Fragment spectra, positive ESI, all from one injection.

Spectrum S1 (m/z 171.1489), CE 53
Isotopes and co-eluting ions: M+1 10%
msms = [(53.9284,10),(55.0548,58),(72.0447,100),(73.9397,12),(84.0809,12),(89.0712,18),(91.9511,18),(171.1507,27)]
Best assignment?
C9H19N2O+; most likely C9H18N2O as [M+H]+. No structure assigned. (p = 0.97). Eluted at 25.2 min.
Assigned peaks: 55.0548 C4H7+; 72.0447 C3H6NO+ (loss of C6H13N); 84.0809 C5H10N+ (loss of C4H9NO); 89.0712 C3H9N2O+ (loss of C6H10); 171.1507 C9H19N2O+ precursor

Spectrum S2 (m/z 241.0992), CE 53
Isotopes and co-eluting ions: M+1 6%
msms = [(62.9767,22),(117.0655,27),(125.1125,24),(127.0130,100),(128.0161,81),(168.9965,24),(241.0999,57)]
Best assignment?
No confident match or formula. Eluted at 25.2 min.

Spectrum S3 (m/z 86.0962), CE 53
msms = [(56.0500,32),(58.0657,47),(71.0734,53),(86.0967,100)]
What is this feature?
Ion formula C5H12N+; adduct and structure open. Likely class: Organonitrogen compounds. (p = 1.00). Eluted at 25.2 min.
Assigned peaks: 56.0500 C3H6N+ (loss of C2H6); 58.0657 C3H8N+ (loss of C2H4); 86.0967 C5H12N+ precursor

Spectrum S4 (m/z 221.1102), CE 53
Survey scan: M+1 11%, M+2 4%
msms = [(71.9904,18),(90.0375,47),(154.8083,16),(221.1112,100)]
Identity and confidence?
Best structure, with high confidence: Xylazine, Cc1cccc(C)c1NC1=NCCCS1 (C12H16N2S, [M+H]+). Likely class: Benzene and substituted derivatives. (p = 0.90). Eluted at 25.2 min.
Assigned peaks: 71.9904 C2H2NS+; 90.0375 C3H8NS+; 221.1112 C12H17N2S+ precursor
Possible structures for C12H16N2S [M+H]+ (probability): 0.90 Xylazine, Cc1cccc(C)c1NC1=NCCCS1; 0.10 something else

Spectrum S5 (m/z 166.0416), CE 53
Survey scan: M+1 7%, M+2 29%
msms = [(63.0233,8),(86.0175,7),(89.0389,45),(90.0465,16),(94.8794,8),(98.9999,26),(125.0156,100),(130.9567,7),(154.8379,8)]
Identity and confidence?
Ion formula C9H9ClN+; adduct and structure open. Likely class: Benzene and substituted derivatives. (p = 0.99). Eluted at 25.4 min.
Assigned peaks: 63.0233 C5H3+; 89.0389 C7H5+ (loss of C2H4ClN); 90.0465 C7H6+•; 98.9999 C5H4Cl+ (loss of C4H5N); 125.0156 C7H6Cl+ (loss of C2H3N)

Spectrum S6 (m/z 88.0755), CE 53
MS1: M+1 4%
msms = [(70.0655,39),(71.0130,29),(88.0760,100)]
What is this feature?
C4H10NO+; most likely C4H9NO as [M+H]+. No structure assigned. (p = 0.93). Eluted at 25.4 min.
Assigned peaks: 70.0655 C4H8N+ (loss of H2O); 88.0760 C4H10NO+ precursor
Possible structures for C4H9NO [M+H]+ (probability): 0.17 2-(1-Aziridinyl)ethanol, OCCN1CC1; 0.06 pyrrolidin-3-ol, OC1CCNC1; 0.06 Morpholine, C1COCCN1; 0.04 3-aminobutan-2-one, CC(=O)C(C)N; 0.67 something else

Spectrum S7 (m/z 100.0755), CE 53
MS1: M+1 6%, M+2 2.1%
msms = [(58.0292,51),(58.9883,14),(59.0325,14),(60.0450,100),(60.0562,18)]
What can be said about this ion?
Ion formula C5H10NO+; adduct and structure open. (p = 1.00). Eluted at 25.4 min.
Assigned peaks: 58.0292 C2H4NO+ (loss of C3H6); 60.0450 C2H6NO+ (loss of C3H4)

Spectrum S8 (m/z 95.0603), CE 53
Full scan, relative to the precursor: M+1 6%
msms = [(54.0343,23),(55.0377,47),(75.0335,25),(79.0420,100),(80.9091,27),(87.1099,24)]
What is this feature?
Ion formula C5H7N2+; adduct and structure open. Likely class: Pyridines and derivatives. (p = 0.99). Eluted at 25.5 min.
Assigned peaks: 54.0343 C3H4N+ (loss of C2H3N); 79.0420 C5H5N+•
Possible structures for C5H7N2 [M]+ (probability): 0.30 pyridin-1-ium-1-amine, N[n+]1ccccc1; 0.70 something else

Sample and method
Organism or sample type: Rattus norvegicus
Acquired on: Thermo Q Exactive Orbitrap
This injection: material: serum; health: chronic social isolation (depression model); time: 3 weeks treatment; treatment: fluoxetine; dose: 15 mg/kg/day; group: Chronic social isolation
Project: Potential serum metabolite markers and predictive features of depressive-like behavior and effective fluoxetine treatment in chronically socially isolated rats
